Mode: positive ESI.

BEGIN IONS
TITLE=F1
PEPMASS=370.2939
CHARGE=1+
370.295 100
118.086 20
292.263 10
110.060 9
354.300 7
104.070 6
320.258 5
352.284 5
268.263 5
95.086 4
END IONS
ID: Composition C21H40NO4+; not identified further. Class: Carboxylic acids and derivatives. Confidence 1.00. RT 13.5 min.
Peak assignments: 95.086: C7H11+; 104.070: C4H10NO2+; 110.060: C6H8NO+; 118.086: C5H12NO2+; 268.263: C17H34NO+; 292.263: C19H34NO+ loss of C2H6O3; 320.258: C20H34NO2+ loss of CH6O2; 352.284: C21H38NO3+ loss of H2O; 370.295: C21H40NO4+ (precursor)

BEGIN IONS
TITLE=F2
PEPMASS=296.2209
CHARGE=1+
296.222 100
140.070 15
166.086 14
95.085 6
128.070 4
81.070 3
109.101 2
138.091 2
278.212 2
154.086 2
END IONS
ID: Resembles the [M+H]+ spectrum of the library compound (CCCCCCCCCCCC(=O)c1c(O)c(C)n(C)c1O, m/z 310.2377); the precursor differs by -CH2. Formula C17H29NO3, [M+H]+. Probably one CH2 fewer (demethylated form or lower homolog); the site is not known. RT 13.4 min.
Peak assignments: 81.070: C6H9+; 95.085: C7H11+; 109.101: C8H13+; 128.070: C6H10NO2+; 138.091: C8H12NO+; 140.070: C7H10NO2+; 154.086: C8H12NO2+; 166.086: C9H12NO2+; 278.212: C17H28NO2+ loss of H2O; 296.222: C17H30NO3+ (precursor)

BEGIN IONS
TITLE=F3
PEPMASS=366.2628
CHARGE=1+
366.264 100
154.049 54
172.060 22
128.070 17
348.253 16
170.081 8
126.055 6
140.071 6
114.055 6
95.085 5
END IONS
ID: Composition C21H36NO4+; not identified further. Confidence 0.99. RT 13.5 min.
Peak assignments: 95.085: C7H11+; 114.055: C5H8NO2+; 126.055: C6H8NO2+; 128.070: C6H10NO2+; 140.071: C7H10NO2+; 154.049: C7H8NO3+; 170.081: C8H12NO3+; 172.060: C7H10NO4+; 348.253: C21H34NO3+ loss of H2O; 366.264: C21H36NO4+ (precursor)

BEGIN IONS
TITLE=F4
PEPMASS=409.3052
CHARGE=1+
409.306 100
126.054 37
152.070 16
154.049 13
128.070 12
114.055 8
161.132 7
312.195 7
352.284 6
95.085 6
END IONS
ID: Composition C23H41N2O4+; not identified further. Confidence 1.00. RT 13.3 min.
Peak assignments: 95.085: C7H11+; 114.055: C5H8NO2+; 126.054: C6H8NO2+; 128.070: C6H10NO2+; 152.070: C8H10NO2+; 154.049: C7H8NO3+; 161.132: C12H17+; 352.284: C21H38NO3+ loss of C2H3NO; 409.306: C23H41N2O4+ (precursor)

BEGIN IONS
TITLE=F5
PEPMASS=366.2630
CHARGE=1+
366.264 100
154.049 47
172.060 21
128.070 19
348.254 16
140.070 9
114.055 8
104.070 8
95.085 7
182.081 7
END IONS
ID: Composition C21H36NO4+; not identified further. Confidence 0.99. RT 13.5 min.
Peak assignments: 95.085: C7H11+; 104.070: C4H10NO2+; 114.055: C5H8NO2+; 128.070: C6H10NO2+; 140.070: C7H10NO2+; 154.049: C7H8NO3+; 172.060: C7H10NO4+; 182.081: C9H12NO3+; 348.254: C21H34NO3+ loss of H2O; 366.264: C21H36NO4+ (precursor)

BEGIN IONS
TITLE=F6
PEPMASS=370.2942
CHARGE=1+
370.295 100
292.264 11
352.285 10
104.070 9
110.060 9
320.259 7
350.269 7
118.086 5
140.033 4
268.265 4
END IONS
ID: Composition C21H40NO4+; not identified further. Confidence 0.99. RT 13.2 min.
Peak assignments: 104.070: C4H10NO2+; 110.060: C6H8NO+; 118.086: C5H12NO2+; 140.033: C6H6NO3+; 292.264: C19H34NO+ loss of C2H6O3; 320.259: C20H34NO2+ loss of CH6O2; 352.285: C21H38NO3+ loss of H2O; 370.295: C21H40NO4+ (precursor)

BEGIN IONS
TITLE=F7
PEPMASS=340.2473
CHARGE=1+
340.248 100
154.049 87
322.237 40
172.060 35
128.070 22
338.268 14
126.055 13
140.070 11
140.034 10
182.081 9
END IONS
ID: Likely formula C19H33NO4 ([M+H]+, ion C19H34NO4+). Confidence 0.96. RT 13.3 min.
Peak assignments: 126.055: C6H8NO2+; 128.070: C6H10NO2+; 140.034: C6H6NO3+; 140.070: C7H10NO2+; 154.049: C7H8NO3+; 172.060: C7H10NO4+; 182.081: C9H12NO3+; 322.237: C19H32NO3+ loss of H2O; 340.248: C19H34NO4+ (precursor)

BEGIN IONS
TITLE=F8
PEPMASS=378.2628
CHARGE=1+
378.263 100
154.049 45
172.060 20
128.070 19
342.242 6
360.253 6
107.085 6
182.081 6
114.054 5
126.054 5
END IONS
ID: Composition C22H36NO4+; not identified further. Confidence 1.00. RT 13.5 min.
Peak assignments: 107.085: C8H11+; 114.054: C5H8NO2+; 126.054: C6H8NO2+; 128.070: C6H10NO2+; 154.049: C7H8NO3+; 172.060: C7H10NO4+; 182.081: C9H12NO3+; 342.242: C22H32NO2+ loss of 2 H2O; 360.253: C22H34NO3+ loss of H2O; 378.263: C22H36NO4+ (precursor)

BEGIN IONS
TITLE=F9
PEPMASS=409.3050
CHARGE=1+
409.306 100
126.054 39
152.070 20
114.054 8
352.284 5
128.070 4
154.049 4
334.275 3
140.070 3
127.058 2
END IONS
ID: Composition C23H41N2O4+; not identified further. Confidence 1.00. RT 13.2 min.
Peak assignments: 114.054: C5H8NO2+; 126.054: C6H8NO2+; 128.070: C6H10NO2+; 140.070: C7H10NO2+; 152.070: C8H10NO2+; 154.049: C7H8NO3+; 334.275: C21H36NO2+ loss of C2H5NO2; 352.284: C21H38NO3+ loss of C2H3NO; 409.306: C23H41N2O4+ (precursor)

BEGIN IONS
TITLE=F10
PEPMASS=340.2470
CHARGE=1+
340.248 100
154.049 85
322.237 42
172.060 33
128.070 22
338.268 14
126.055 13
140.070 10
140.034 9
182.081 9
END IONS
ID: Likely formula C19H33NO4 ([M+H]+, ion C19H34NO4+). Confidence 0.96. RT 13.3 min.
Peak assignments: 126.055: C6H8NO2+; 128.070: C6H10NO2+; 140.034: C6H6NO3+; 140.070: C7H10NO2+; 154.049: C7H8NO3+; 172.060: C7H10NO4+; 182.081: C9H12NO3+; 322.237: C19H32NO3+ loss of H2O; 340.248: C19H34NO4+ (precursor)

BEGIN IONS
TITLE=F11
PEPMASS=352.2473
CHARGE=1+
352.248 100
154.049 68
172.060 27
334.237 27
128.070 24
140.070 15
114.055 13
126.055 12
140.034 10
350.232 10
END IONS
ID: Likely formula C20H33NO4 ([M+H]+, ion C20H34NO4+). Confidence 0.93. RT 13.4 min.
Peak assignments: 114.055: C5H8NO2+; 126.055: C6H8NO2+; 128.070: C6H10NO2+; 140.034: C6H6NO3+; 140.070: C7H10NO2+; 154.049: C7H8NO3+; 172.060: C7H10NO4+; 334.237: C20H32NO3+ loss of H2O; 352.248: C20H34NO4+ (precursor)

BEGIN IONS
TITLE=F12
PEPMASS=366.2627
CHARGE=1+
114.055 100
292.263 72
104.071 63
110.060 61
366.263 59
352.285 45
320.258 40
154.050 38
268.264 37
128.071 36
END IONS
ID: Likely formula C21H35NO4 ([M+H]+, ion C21H36NO4+). Confidence 0.73. RT 13.3 min.
Peak assignments: 104.071: C4H10NO2+; 110.060: C6H8NO+; 114.055: C5H8NO2+; 128.071: C6H10NO2+; 154.050: C7H8NO3+; 268.264: C17H34NO+ loss of C4H2O3; 292.263: C19H34NO+ loss of C2H2O3; 320.258: C20H34NO2+ loss of CH2O2; 366.263: C21H36NO4+ (precursor)

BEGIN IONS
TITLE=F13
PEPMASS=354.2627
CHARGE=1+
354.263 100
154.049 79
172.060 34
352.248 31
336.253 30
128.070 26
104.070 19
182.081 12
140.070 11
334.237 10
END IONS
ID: Likely formula C20H35NO4 ([M+H]+, ion C20H36NO4+). Confidence 0.96. RT 13.5 min.
Peak assignments: 104.070: C4H10NO2+; 128.070: C6H10NO2+; 140.070: C7H10NO2+; 154.049: C7H8NO3+; 172.060: C7H10NO4+; 182.081: C9H12NO3+; 336.253: C20H34NO3+ loss of H2O; 354.263: C20H36NO4+ (precursor)

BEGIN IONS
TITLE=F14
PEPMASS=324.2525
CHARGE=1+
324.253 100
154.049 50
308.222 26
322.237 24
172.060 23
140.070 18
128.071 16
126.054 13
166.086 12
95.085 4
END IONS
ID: Likely formula C19H33NO3 ([M+H]+, ion C19H34NO3+). Class: Pyrrolidines. Confidence 0.98. RT 13.4 min.
Candidates for C19H33NO3 [M+H]+, with the chance of each: Melophlin O, CCC(C)CCCCCCCCC(O)=C1C(=O)C(C)N(C)C1=O, p=0.15; Melophlin N, CC(C)CCCCCCCCCC(O)=C1C(=O)C(C)N(C)C1=O, p=0.12; Melophlin C, CCCCCCCC(C)CCCC(O)=C1C(=O)C(C)N(C)C1=O, p=0.09; melophlin B, CCCCCCCCC(C)CCC(O)=C1C(=O)C(C)N(C)C1=O, p=0.06; something else, p=0.58
Peak assignments: 95.085: C7H11+; 126.054: C6H8NO2+; 128.071: C6H10NO2+; 140.070: C7H10NO2+; 154.049: C7H8NO3+; 166.086: C9H12NO2+; 308.222: C18H30NO3+ loss of CH4; 324.253: C19H34NO3+ (precursor)

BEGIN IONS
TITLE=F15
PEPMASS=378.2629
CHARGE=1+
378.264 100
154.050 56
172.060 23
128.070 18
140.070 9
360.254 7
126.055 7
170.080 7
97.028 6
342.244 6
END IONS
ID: Composition C22H36NO4+; not identified further. Confidence 1.00. RT 13.5 min.
Peak assignments: 97.028: C5H5O2+; 126.055: C6H8NO2+; 128.070: C6H10NO2+; 140.070: C7H10NO2+; 154.050: C7H8NO3+; 170.080: C8H12NO3+; 172.060: C7H10NO4+; 342.244: C22H32NO2+ loss of 2 H2O; 360.254: C22H34NO3+ loss of H2O; 378.264: C22H36NO4+ (precursor)

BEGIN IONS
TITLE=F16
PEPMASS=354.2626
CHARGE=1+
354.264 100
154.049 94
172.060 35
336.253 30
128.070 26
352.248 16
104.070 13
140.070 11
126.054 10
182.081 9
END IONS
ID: Likely formula C20H35NO4 ([M+H]+, ion C20H36NO4+). Confidence 0.97. RT 13.5 min.
Peak assignments: 104.070: C4H10NO2+; 126.054: C6H8NO2+; 128.070: C6H10NO2+; 140.070: C7H10NO2+; 154.049: C7H8NO3+; 172.060: C7H10NO4+; 182.081: C9H12NO3+; 336.253: C20H34NO3+ loss of H2O; 354.264: C20H36NO4+ (precursor)

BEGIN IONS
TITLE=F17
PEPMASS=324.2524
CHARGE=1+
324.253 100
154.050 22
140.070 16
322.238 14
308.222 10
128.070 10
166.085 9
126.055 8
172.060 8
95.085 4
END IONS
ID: Likely formula C19H33NO3 ([M+H]+, ion C19H34NO3+). Class: Pyrrolidines. Confidence 0.99. RT 13.2 min.
Candidates for C19H33NO3 [M+H]+, with the chance of each: Melophlin O, CCC(C)CCCCCCCCC(O)=C1C(=O)C(C)N(C)C1=O, p=0.15; Melophlin N, CC(C)CCCCCCCCCC(O)=C1C(=O)C(C)N(C)C1=O, p=0.12; Melophlin C, CCCCCCCC(C)CCCC(O)=C1C(=O)C(C)N(C)C1=O, p=0.09; melophlin B, CCCCCCCCC(C)CCC(O)=C1C(=O)C(C)N(C)C1=O, p=0.06; something else, p=0.58
Peak assignments: 95.085: C7H11+; 126.055: C6H8NO2+; 128.070: C6H10NO2+; 140.070: C7H10NO2+; 154.050: C7H8NO3+; 166.085: C9H12NO2+; 308.222: C18H30NO3+ loss of CH4; 324.253: C19H34NO3+ (precursor)

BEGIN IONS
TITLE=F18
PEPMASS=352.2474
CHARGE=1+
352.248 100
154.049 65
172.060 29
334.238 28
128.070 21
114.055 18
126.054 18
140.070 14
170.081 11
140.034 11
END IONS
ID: Likely formula C20H33NO4 ([M+H]+, ion C20H34NO4+). Confidence 0.93. RT 13.4 min.
Peak assignments: 114.055: C5H8NO2+; 126.054: C6H8NO2+; 128.070: C6H10NO2+; 140.034: C6H6NO3+; 140.070: C7H10NO2+; 154.049: C7H8NO3+; 170.081: C8H12NO3+; 172.060: C7H10NO4+; 334.238: C20H32NO3+ loss of H2O; 352.248: C20H34NO4+ (precursor)

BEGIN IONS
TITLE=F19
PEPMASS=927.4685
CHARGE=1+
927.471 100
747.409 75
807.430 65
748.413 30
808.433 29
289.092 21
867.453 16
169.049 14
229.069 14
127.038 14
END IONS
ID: Likely formula C48H72O16 ([M+Na]+, ion C48H72NaO16+). Confidence 0.97. RT 13.3 min.
Peak assignments: 127.038: C6H7O3+; 169.049: C8H9O4+; 289.092: C12H17O8+; 747.409: C42H60NaO10+; 927.471: C48H72NaO16+ (precursor)

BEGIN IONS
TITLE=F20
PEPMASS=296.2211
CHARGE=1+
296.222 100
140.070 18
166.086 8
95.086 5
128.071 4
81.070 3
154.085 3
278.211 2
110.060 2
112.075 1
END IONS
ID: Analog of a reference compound (CCCCCCCCCCCC(=O)c1c(O)c(C)n(C)c1O); mass difference -14.0157, -CH2. So [M+H]+ of C17H29NO3. Probably one CH2 fewer (demethylated form or lower homolog); the site is not known. Treat the relationship as a lead only. RT 13.4 min.
Peak assignments: 81.070: C6H9+; 95.086: C7H11+; 110.060: C6H8NO+; 112.075: C6H10NO+; 128.071: C6H10NO2+; 140.070: C7H10NO2+; 154.085: C8H12NO2+; 166.086: C9H12NO2+; 278.211: C17H28NO2+ loss of H2O; 296.222: C17H30NO3+ (precursor)

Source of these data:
Source: Melophlus (sponge)
Setting: Guam
Method: C18 reversed phase, positive ESI, Bruker ImpactII Qq-TOF
Material: frozen sponge tissue
Extract: dichloromethane-methanol (1:1)
Title: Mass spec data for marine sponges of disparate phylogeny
Keywords: Marine sponge, Natural products
